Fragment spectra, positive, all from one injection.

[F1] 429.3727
(57.0703,135) C4H9+
(71.0857,124) C5H11+
(81.0254,40)
(85.1013,65) C6H13+
(149.0965,98) C10H13O+
(163.1118,171) C11H15O+
(165.0911,999) C10H13O2+
(175.1117,77) C12H15O+
(177.0912,85) C11H13O2+
(191.1059,121) C12H15O2+
(205.1223,106) C13H17O2+
(219.1366,60)
(409.6995,52)
(429.3727,201) precursor
Assignment: The ion is C29H49O2+. Likely class: Prenol lipids. It comes off at 608 s.

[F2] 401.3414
(81.0701,143) C6H9+
(83.0856,56) C6H11+
(95.0854,151) C7H11+
(109.1011,71) C8H13+
(121.1013,37) C9H13+
(133.1012,64) C10H13+
(145.1013,36) C11H13+
(157.1012,56) C12H13+
(159.1168,45) C12H15+
(175.1115,64) C12H15O+
(197.2474,42)
(365.3193,97) C27H41+ (loss of 2 H2O)
(383.3305,133) C27H43O+ (loss of H2O)
(401.3412,999) precursor
Assignment: The ion is C27H45O2+. Likely class: Steroids and steroid derivatives. It comes off at 532 s.

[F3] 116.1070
(70.0654,72) C4H8N+ (loss of C2H6O)
(74.0603,119) C3H8NO+ (loss of C3H6)
(74.0967,999) C4H12N+ (loss of C2H2O)
(97.1324,36)
(116.1070,970) precursor
Assignment: The ion is C6H14NO+. It comes off at 556 s.

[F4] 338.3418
(55.0547,453) C4H7+
(57.0702,584) C4H9+
(69.0701,772) C5H9+
(71.0858,430) C5H11+
(81.0700,419) C6H9+
(83.0857,890) C6H11+
(95.0853,711) C7H11+
(97.1012,968) C7H13+
(100.0755,414) C5H10NO+
(109.1012,410) C8H13+
(111.1168,351) C8H15+
(121.1010,315) C9H13+
(135.1167,332) C10H15+
(338.3416,999) precursor
Assignment: [M+H]+ of C22H43NO. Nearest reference: FA 22:1 amide; the fit is partial. It comes off at 505 s.

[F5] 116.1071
(74.0604,71) C3H8NO+ (loss of C3H6)
(74.0967,999) C4H12N+ (loss of C2H2O)
(88.0758,55) C4H10NO+ (loss of C2H4)
(110.9036,36)
(116.1070,731) precursor
Assignment: The ion is C6H14NO+. Likely class: Carboxylic acids and derivatives. It comes off at 653 s.

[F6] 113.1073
(58.0657,999) C3H8N+ (loss of C3H5N)
(69.0451,436) C3H5N2+ (loss of C3H8)
(72.0812,76) C4H10N+ (loss of C2H3N)
(83.0603,62) C4H7N2+ (loss of C2H6)
(85.0762,184) C4H9N2+ (loss of C2H4)
(113.1074,922) precursor
Assignment: Likely formula C6H12N2 ([M+H]+, ion C6H13N2+). Likely class: Organonitrogen compounds. It comes off at 705 s.
Candidates for C6H13N2 [M]+, with the chance of each: cyanomethyl-ethyl-dimethylazanium, CC[N+](C)(C)CC#N: 15%; something else: 85%

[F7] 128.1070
(55.0547,140) C4H7+ (loss of C3H7NO)
(58.0656,296) C3H8N+ (loss of C4H6O)
(83.0857,666) C6H11+ (loss of CH3NO)
(86.0602,887) C4H8NO+ (loss of C3H6)
(86.0964,30)
(128.1070,999) precursor
Assignment: The ion is C7H14NO+. It comes off at 708 s.

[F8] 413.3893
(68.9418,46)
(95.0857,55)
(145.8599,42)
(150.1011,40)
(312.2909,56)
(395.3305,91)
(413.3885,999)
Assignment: Unknown. It comes off at 502 s.

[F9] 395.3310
(57.0704,158) C4H9+
(69.0702,999) C5H9+
(81.0700,77) C6H9+
(83.0857,280) C6H11+
(125.1321,134) C9H17+
(145.1016,94) C11H13+
(185.1323,93) C14H17+
(211.1481,91) C16H19+
(251.1793,151) C19H23+
(269.1900,90) C19H25O+
(307.2422,96) C23H31+ (loss of C5H12O)
(311.2371,93) C22H31O+ (loss of C6H12)
(377.3213,190) C28H41+ (loss of H2O)
(395.3290,368) precursor
Assignment: The ion is C28H43O+. It comes off at 536 s.

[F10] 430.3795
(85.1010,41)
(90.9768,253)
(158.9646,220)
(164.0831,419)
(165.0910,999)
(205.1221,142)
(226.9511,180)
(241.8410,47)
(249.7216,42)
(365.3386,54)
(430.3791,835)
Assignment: No annotation. It comes off at 607 s.

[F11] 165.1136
(59.0608,105) C2H7N2+
(66.0342,70) C4H4N+ (loss of C4H9N3)
(83.0605,675) C4H7N2+ (loss of C4H6N2)
(107.0604,785) C6H7N2+ (loss of C2H6N2)
(124.0869,578) C6H10N3+ (loss of C2H3N)
(148.0869,999) C8H10N3+ (loss of NH3)
(165.1136,933) precursor
Assignment: The ion is C8H13N4+. It comes off at 708 s.

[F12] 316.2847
(62.0370,29)
(70.0654,38) C4H8N+
(87.0442,784) C4H7O2+
(88.0759,76) C4H10NO+
(91.8703,45)
(102.0911,47) C5H12NO+
(230.2486,38) C14H32NO+ (loss of C4H6O2)
(256.2635,572) C16H34NO+ (loss of C2H4O2)
(316.2847,999) precursor
Assignment: Likely formula C18H37NO3 ([M+H]+, ion C18H38NO3+). It comes off at 713 s.
Candidates for C18H37NO3 [M+H]+, with the chance of each: 2-[dodecyl(2-hydroxyethyl)amino]ethyl acetate, CCCCCCCCCCCCN(CCO)CCOC(C)=O: 57%; something else: 43%

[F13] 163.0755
(71.9406,69)
(72.9375,113)
(90.9476,70)
(105.0335,999) C7H5O+ (loss of C3H6O)
(112.9666,77)
(113.9637,353)
(130.9764,56)
(131.9743,155)
(163.0754,248) precursor
Assignment: The ion is C10H11O2+. It comes off at 715 s.
Candidates, with the chance of each: Benzoylacetone, CC(=O)CC(=O)c1ccccc1 as [M+H]+: 30%; Allyl benzoate, C=CCOC(=O)c1ccccc1 as [M+H]+: 6%; 2-hydroxypropyl benzoate, CC(O)COC(=O)c1ccccc1 as [M+H-H2O]+: 5%; 3-hydroxypropyl benzoate, O=C(OCCCO)c1ccccc1 as [M+H-H2O]+: 3%; something else: 56%

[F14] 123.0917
(67.0546,6) C5H7+ (loss of C2H4N2)
(72.9375,13)
(81.0700,7) C6H9+ (loss of CH2N2)
(82.0653,24) C5H8N+ (loss of C2H3N)
(83.0605,16) C4H7N2+ (loss of C3H4)
(90.9477,7)
(123.0916,999) precursor
Assignment: The ion is C7H11N2+. It comes off at 706 s.

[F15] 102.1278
(57.0704,23) C4H9+ (loss of C2H7N)
(58.0656,36) C3H8N+ (loss of C3H8)
(59.0609,7)
(60.0813,140) C3H10N+ (loss of C3H6)
(72.0811,15) C4H10N+ (loss of C2H6)
(74.0967,105) C4H12N+ (loss of C2H4)
(102.1277,999) precursor
Assignment: The ion is C6H16N+. It comes off at 708 s.

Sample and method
Instrument: Q Exactive
Run type: pooled QC
Method: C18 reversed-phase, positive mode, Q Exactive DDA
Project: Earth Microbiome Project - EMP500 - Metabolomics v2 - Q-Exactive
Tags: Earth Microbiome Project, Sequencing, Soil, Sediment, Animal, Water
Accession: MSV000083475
